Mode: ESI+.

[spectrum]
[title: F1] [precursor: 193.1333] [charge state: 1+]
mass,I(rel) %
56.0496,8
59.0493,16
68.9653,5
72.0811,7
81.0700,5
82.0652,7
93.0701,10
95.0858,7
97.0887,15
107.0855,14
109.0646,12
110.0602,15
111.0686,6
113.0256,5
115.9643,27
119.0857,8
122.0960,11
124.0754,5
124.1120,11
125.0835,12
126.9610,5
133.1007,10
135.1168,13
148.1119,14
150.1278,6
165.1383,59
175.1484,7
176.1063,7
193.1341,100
The ion is C11H17N2O+. Observed at 31 s. Collision energy 40.
Annotated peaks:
  56.0496 C3H6N+ loss of C8H11NO
  59.0493 C3H7O+ loss of C8H10N2
  72.0811 C4H10N+ loss of C7H7NO
  81.0700 C6H9+ loss of C5H8N2O
  82.0652 C5H8N+ loss of C6H9NO
  93.0701 C7H9+ loss of C4H8N2O
  95.0858 C7H11+ loss of C4H6N2O
  107.0855 C8H11+ loss of C3H6N2O
  109.0646 C7H9O+ loss of C4H8N2
  110.0602 C6H8NO+ loss of C5H9N
  119.0857 C9H11+ loss of C2H6N2O
  122.0960 C8H12N+ loss of C3H5NO
  124.0754 C7H10NO+ loss of C4H7N
  124.1120 C8H14N+ loss of C3H3NO
  133.1007 C10H13+ loss of CH4N2O
  135.1168 C10H15+ loss of CH2N2O
  148.1119 C10H14N+ loss of CH3NO
  150.1278 C10H16N+ loss of HNCO
  165.1383 C10H17N2+ loss of CO
  176.1063 C11H14NO+ loss of NH3
  193.1341 C11H17N2O+ precursor

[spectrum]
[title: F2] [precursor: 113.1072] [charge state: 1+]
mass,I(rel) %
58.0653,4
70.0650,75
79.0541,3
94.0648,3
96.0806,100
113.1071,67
The ion is C6H13N2+. Observed at 33 s. Collision energy 40.
Annotated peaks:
  58.0653 C3H8N+ loss of C3H5N
  70.0650 C4H8N+ loss of C2H5N
  96.0806 C6H10N+ loss of NH3
  113.1071 C6H13N2+ precursor

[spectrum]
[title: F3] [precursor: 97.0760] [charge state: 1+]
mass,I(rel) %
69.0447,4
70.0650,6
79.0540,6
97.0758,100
The ion is C5H9N2+. Observed at 34 s. Collision energy 40.
Annotated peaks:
  69.0447 C3H5N2+ loss of C2H4
  70.0650 C4H8N+ loss of HCN
  97.0758 C5H9N2+ precursor

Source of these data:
Mass spectrometer: Thermo Q Exactive HF-X Orbitrap
Study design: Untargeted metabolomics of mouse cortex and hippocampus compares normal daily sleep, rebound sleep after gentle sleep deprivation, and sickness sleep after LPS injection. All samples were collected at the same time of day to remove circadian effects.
Run type: pooled QC
Method: data-dependent MS/MS, positive mode
Sample metadata: chromatography: HILIC; SeQuant ZIC- pHILIC (150 x 2.1mm,5um); material: Brain
Dataset: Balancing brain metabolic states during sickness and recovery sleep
